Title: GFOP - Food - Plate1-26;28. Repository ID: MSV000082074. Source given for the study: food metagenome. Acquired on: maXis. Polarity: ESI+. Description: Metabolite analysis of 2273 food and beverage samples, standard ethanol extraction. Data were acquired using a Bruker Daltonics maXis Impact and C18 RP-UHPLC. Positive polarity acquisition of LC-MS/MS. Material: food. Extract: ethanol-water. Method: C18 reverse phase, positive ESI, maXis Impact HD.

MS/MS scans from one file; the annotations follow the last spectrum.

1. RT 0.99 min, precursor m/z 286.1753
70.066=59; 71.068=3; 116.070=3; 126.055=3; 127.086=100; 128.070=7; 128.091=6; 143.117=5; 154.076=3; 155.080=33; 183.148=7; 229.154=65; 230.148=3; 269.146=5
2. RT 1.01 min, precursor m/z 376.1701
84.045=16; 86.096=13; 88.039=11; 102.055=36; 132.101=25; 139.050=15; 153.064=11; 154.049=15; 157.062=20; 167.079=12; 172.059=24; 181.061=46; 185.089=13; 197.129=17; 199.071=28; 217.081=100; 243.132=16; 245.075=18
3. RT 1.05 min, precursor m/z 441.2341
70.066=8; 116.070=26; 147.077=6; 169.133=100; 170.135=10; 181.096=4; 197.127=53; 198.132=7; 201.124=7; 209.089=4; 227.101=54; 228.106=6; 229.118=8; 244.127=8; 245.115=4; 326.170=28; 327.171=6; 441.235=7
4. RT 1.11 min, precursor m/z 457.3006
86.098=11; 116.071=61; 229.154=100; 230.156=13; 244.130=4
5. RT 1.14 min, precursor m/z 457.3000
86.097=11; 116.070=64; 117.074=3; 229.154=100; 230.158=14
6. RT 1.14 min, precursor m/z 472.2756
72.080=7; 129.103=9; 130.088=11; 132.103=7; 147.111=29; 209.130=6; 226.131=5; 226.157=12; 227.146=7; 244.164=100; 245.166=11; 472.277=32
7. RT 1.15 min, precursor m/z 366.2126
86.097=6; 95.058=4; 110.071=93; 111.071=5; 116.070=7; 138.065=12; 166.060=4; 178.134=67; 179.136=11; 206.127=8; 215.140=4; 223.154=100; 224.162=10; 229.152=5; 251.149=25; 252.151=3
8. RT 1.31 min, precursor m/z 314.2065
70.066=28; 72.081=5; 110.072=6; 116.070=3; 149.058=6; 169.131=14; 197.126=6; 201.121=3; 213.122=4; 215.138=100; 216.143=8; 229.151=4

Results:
1 (286.1753): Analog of diprotin A (CCC(C)C(N)C(=O)N1CCCC1C(=O)NC(C(=O)O)C(C)CC); mass difference -56.0626, -C4H8. (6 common, 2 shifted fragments) Formula C13H23N3O4, [M+H]+. The formula is firmer than the structure.
Assigned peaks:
- 70.066 C4H8N+
- 116.070 C5H10NO2+
- 126.055 C6H8NO2+
- 127.086 C6H11N2O+
- 155.080 C7H11N2O2+
- 183.148 C10H19N2O+
- 229.154 C11H21N2O3+ (C2H3NO lost)
2 (376.1701): Likely formula C15H25N3O8 ([M+H]+, ion C15H26N3O8+). Class: Polypeptides.
Structure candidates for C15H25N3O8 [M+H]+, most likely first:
- Asp-Glu-Leu, CC(C)CC(NC(=O)C(CCC(=O)O)NC(=O)C(N)CC(=O)O)C(=O)O, p=0.10
- Asp-Glu-Ile, CCC(C)C(NC(=O)C(CCC(=O)O)NC(=O)C(N)CC(=O)O)C(=O)O, p=0.07
- Glu-Asp-Ile, CCC(C)C(NC(=O)C(CC(=O)O)NC(=O)C(N)CCC(=O)O)C(=O)O, p=0.04
- none of these, p=0.79
Assigned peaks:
- 84.045 C4H6NO+
- 86.096 C5H12N+
- 88.039 C3H6NO2+
- 102.055 C4H8NO2+
- 132.101 C6H14NO2+
- 139.050 C6H7N2O2+
- 153.064 C7H9N2O2+
- 154.049 C7H8NO3+
- 157.062 C9H7N3+•
- 172.059 C7H10NO4+
- 181.061 C8H9N2O3+
- 197.129 C10H17N2O2+
- 199.071 C8H11N2O4+
- 217.081 C8H13N2O5+
- 243.132 C11H19N2O4+
- 245.075 C9H13N2O6+
3 (441.2341): Likely formula C20H32N4O7 ([M+H]+, ion C20H33N4O7+).
Structure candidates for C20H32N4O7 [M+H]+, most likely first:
- CC(C)C(NC(=O)C1CCCN1)C(=O)NC(CCC(=O)O)C(=O)N1CCCC1C(=O)O (in silico), p=0.22
- none of these, p=0.78
Assigned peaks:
- 70.066 C4H8N+
- 116.070 C5H10NO2+
- 169.133 C9H17N2O+
- 181.096 C9H13N2O2+
- 197.127 C10H17N2O2+
- 201.124 C9H17N2O3+
- 227.101 C10H15N2O4+
- 229.118 C10H17N2O4+
- 244.127 C10H18N3O4+
- 326.170 C15H24N3O5+
- 441.235 precursor
4 (457.3006): Ion formula C22H41N4O6+; adduct and structure open. Class: Carboxylic acids and derivatives.
Assigned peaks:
- 116.071 C5H10NO2+
- 229.154 C11H21N2O3+
5 (457.3000): Ion formula C22H41N4O6+; adduct and structure open. Class: Carboxylic acids and derivatives.
Assigned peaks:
- 86.097 C5H12N+
- 116.070 C5H10NO2+
- 229.154 C11H21N2O3+
6 (472.2756): Ion formula C21H38N5O7+; adduct and structure open.
Assigned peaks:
- 72.080 C4H10N+
- 129.103 C6H13N2O+
- 226.157 C16H20N+
- 244.164 C11H22N3O3+
- 472.277 precursor
7 (366.2126): Likely formula C17H27N5O4 ([M+H]+, ion C17H28N5O4+).
Structure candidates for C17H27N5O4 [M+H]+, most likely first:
- CC(C)CC(NC(=O)C(N)Cc1cnc[nH]1)C(=O)N1CCCC1C(=O)O, p=0.44
- CCC(C)C(NC(=O)C(N)Cc1cnc[nH]1)C(=O)N1CCCC1C(=O)O, p=0.16
- none of these, p=0.40
Assigned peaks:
- 86.097 C5H12N+
- 110.071 C5H8N3+
- 116.070 C5H10NO2+
- 138.065 C6H8N3O+
- 178.134 C10H16N3+
- 206.127 C11H16N3O+
- 223.154 C11H19N4O+
- 251.149 C12H19N4O2+
8 (314.2065): Likely formula C15H27N3O4 ([M+H]+, ion C15H28N3O4+).
Structure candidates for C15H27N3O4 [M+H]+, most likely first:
- Val-Pro-Val, CC(C)C(N)C(=O)N1CCCC1C(=O)NC(C(=O)O)C(C)C, p=0.22
- Pro-Val-Val, CC(C)C(NC(=O)C(NC(=O)C1CCCN1)C(C)C)C(=O)O, p=0.06
- none of these, p=0.72
Assigned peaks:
- 70.066 C4H8N+
- 72.081 C4H10N+
- 110.072 C5H8N3+
- 149.058 C9H9O2+
- 215.138 C10H19N2O3+ (C5H9NO lost)
